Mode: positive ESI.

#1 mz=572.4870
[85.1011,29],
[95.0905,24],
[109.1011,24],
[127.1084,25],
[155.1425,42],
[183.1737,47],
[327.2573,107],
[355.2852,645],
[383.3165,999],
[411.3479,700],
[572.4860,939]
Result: Lipid: TG 30:0 (C33H62O6, [M+NH4]+). RT = 7.2 min.
Assigned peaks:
  m/z 572.4860 C33H66NO6+ (precursor)
  m/z 411.3479 C25H47O4+ (loss of C8H19NO2)
  m/z 383.3165 C23H43O4+ (loss of C10H23NO2)
  m/z 355.2852 C21H39O4+
  m/z 183.1737 C12H23O+
  m/z 155.1425 C10H19O+

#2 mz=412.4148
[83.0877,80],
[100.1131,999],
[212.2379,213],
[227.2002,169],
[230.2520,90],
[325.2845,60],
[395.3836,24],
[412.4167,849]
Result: C26H54NO2+; most likely C26H53NO2 as [M+H]+. No structure assigned. Likely class: Fatty Acyls. (p = 0.95). RT = 5.7 min.
Candidates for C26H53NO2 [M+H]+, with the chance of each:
  N-dodecyl-N-(2-hydroxyethyl)dodecanamide, CCCCCCCCCCCCN(CCO)C(=O)CCCCCCCCCCC (0.18)
  CCCCCCCCCCCCNCCOC(=O)CCCCCCCCCCC (in silico) (0.05)
  not listed (0.77)
Assigned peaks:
  m/z 412.4167 C26H54NO2+ (precursor)
  m/z 227.2002 C14H27O2+ (loss of C12H27N)
  m/z 212.2379 C14H30N+
  m/z 100.1131 C6H14N+

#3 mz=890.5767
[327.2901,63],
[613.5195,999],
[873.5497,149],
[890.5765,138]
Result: C46H85NO13P+; most likely C46H81O13P as [M+NH4]+. No structure assigned. Likely class: Glycerophospholipids. (p = 0.99). RT = 5.6 min.
Assigned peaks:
  m/z 890.5765 C46H85NO13P+ (precursor)
  m/z 873.5497 C46H82O13P+ (loss of NH3)
  m/z 613.5195 C40H69O4+
  m/z 327.2901 C20H39O3+

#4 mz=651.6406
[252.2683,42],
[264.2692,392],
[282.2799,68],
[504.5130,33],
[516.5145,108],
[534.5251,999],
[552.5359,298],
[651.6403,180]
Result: Lipid Cer 41:2;O2 (C41H79NO3, [M+NH4]+); chains and positions are not fixed. (p = 0.91). RT = 7.1 min.
Assigned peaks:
  m/z 651.6403 C41H83N2O3+ (precursor)
  m/z 552.5359 C35H70NO3+ (loss of C6H13N)
  m/z 534.5251 C35H68NO2+ (loss of C6H15NO)
  m/z 282.2799 C18H36NO+
  m/z 264.2692 C18H34N+
  m/z 252.2683 C17H34N+

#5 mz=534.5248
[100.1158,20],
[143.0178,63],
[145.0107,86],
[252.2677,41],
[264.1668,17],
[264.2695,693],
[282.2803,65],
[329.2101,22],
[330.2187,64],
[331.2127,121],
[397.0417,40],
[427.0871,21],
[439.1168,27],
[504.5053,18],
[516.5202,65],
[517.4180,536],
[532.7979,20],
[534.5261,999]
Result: Lipid: Cer 18:1;O2/17:0 (C35H69NO3, [M+H-H2O]+). Double-bond positions are not determined. RT = 7.3 min.
Assigned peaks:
  m/z 534.5261 C35H68NO2+ (precursor)
  m/z 282.2803 C18H36NO+
  m/z 264.2695 C18H34N+
  m/z 252.2677 C17H34N+

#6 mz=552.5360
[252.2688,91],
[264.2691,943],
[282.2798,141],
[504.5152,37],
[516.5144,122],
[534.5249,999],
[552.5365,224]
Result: Head-group and chain ions give ceramide: Cer 18:1;O2/17:0, C35H69NO3, [M+H]+. Possibly an in-source product of scan 4. RT = 7.0 min.
Assigned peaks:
  m/z 552.5365 C35H70NO3+ (precursor)
  m/z 534.5249 C35H68NO2+ (loss of H2O)
  m/z 516.5144 C35H66NO+ (loss of 2 H2O)
  m/z 282.2798 C18H36NO+
  m/z 264.2691 C18H34N+
  m/z 252.2688 C17H34N+

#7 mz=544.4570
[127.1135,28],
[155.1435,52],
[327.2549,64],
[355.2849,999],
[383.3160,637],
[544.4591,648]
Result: C31H62NO6+; most likely C31H58O6 as [M+NH4]+. No structure assigned. Likely class: Glycerolipids. (p = 0.99). RT = 6.5 min.
Assigned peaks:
  m/z 544.4591 C31H62NO6+ (precursor)
  m/z 383.3160 C23H43O4+ (loss of C8H19NO2)
  m/z 355.2849 C21H39O4+ (loss of C10H23NO2)
  m/z 327.2549 C19H35O4+
  m/z 155.1435 C10H19O+

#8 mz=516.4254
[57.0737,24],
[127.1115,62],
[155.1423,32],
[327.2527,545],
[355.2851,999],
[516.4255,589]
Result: C29H58NO6+; most likely C29H54O6 as [M+NH4]+. No structure assigned. (p = 0.99). RT = 5.8 min.
Assigned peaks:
  m/z 516.4255 C29H58NO6+ (precursor)
  m/z 355.2851 C21H39O4+ (loss of C8H19NO2)
  m/z 327.2527 C19H35O4+ (loss of C10H23NO2)
  m/z 127.1115 C8H15O+

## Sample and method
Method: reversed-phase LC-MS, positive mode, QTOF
Material: lipid standards
Run type: standard
Study: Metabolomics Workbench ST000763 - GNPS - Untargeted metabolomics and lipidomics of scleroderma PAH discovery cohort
